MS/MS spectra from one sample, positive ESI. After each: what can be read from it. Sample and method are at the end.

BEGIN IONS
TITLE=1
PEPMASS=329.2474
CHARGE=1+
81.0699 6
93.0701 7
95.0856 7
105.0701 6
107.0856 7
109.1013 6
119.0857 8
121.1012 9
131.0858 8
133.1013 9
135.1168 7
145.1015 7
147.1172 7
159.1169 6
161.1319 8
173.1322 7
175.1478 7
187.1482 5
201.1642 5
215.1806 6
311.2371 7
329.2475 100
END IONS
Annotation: The ion is C22H33O2+. Likely class: Fatty Acyls. Estimated probability 1.00. Observed at 16.3 min. CE 32.
Peaks:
  329.2475 C22H33O2+ (precursor)
  311.2371 C22H31O+ loss of H2O
  215.1806 C16H23+ loss of C6H10O2
  201.1642 C15H21+ loss of C7H12O2
  187.1482 C14H19+ loss of C8H14O2
  175.1478 C13H19+ loss of C9H14O2
  173.1322 C13H17+ loss of C9H16O2
  161.1319 C12H17+ loss of C10H16O2
  159.1169 C12H15+ loss of C10H18O2
  147.1172 C11H15+ loss of C11H18O2
  145.1015 C11H13+ loss of C11H20O2
  135.1168 C10H15+ loss of C12H18O2
  133.1013 C10H13+ loss of C12H20O2
  131.0858 C10H11+ loss of C12H22O2
  121.1012 C9H13+
  119.0857 C9H11+
  109.1013 C8H13+
  107.0856 C8H11+
  105.0701 C8H9+
  95.0856 C7H11+
  93.0701 C7H9+
  81.0699 C6H9+

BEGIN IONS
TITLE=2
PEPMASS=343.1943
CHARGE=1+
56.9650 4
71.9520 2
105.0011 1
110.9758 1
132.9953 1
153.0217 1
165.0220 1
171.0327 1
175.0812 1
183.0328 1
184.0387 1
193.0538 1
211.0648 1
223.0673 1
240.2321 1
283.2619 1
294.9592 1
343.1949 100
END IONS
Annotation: No confident match or formula. Observed at 16.3 min. CE 32.

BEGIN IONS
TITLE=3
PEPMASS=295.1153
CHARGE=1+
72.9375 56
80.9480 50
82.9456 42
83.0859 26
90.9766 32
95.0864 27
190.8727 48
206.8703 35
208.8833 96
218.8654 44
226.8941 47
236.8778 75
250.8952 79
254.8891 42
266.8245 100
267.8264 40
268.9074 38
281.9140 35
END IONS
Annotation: No confident match or formula. Observed at 16.2 min. CE 32.

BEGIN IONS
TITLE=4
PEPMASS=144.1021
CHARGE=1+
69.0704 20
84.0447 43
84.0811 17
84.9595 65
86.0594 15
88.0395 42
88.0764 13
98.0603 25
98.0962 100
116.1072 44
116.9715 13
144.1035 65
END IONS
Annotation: The ion is C7H14NO2+. Likely class: Carboxylic acids and derivatives. Estimated probability 1.00. Observed at 16.2 min. CE 32.
Peaks:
  144.1035 C7H14NO2+ (precursor)
  116.1072 C6H14NO+ loss of CO
  98.0962 C6H12N+ loss of CH2O2
  98.0603 C5H8NO+ loss of C2H6O
  88.0764 C4H10NO+ loss of C3H4O
  88.0395 C3H6NO2+ loss of C4H8
  86.0594 C4H8NO+ loss of C3H6O
  84.0811 C5H10N+ loss of C2H4O2
  84.0447 C4H6NO+ loss of C3H8O
  69.0704 C5H9+ loss of C2H5NO2

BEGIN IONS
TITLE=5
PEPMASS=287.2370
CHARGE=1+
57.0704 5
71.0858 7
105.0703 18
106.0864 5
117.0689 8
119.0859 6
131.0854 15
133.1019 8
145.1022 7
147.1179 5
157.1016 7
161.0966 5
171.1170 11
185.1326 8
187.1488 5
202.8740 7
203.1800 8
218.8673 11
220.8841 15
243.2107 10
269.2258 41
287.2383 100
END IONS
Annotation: The ion is C20H31O+. Estimated probability 1.00. Observed at 16.3 min. CE 32.
Peaks:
  287.2383 C20H31O+ (precursor)
  269.2258 C20H29+ loss of H2O
  243.2107 C18H27+ loss of C2H4O
  203.1800 C15H23+ loss of C5H8O
  187.1488 C14H19+ loss of C6H12O
  185.1326 C14H17+ loss of C6H14O
  171.1170 C13H15+ loss of C7H16O
  161.0966 C11H13O+ loss of C9H18
  157.1016 C12H13+ loss of C8H18O
  147.1179 C11H15+ loss of C9H16O
  145.1022 C11H13+ loss of C9H18O
  133.1019 C10H13+ loss of C10H18O
  131.0854 C10H11+ loss of C10H20O
  119.0859 C9H11+ loss of C11H20O
  105.0703 C8H9+ loss of C12H22O
  71.0858 C5H11+
  57.0704 C4H9+

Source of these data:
Species: Homo sapiens
Instrument: Thermo Q Exactive HF-X Orbitrap
Study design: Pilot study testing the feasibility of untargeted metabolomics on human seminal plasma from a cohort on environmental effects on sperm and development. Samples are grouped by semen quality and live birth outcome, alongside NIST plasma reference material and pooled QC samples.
Material: seminal plasma
Clinical group: low semen quality
Birth outcome: Not-live birth
Sample: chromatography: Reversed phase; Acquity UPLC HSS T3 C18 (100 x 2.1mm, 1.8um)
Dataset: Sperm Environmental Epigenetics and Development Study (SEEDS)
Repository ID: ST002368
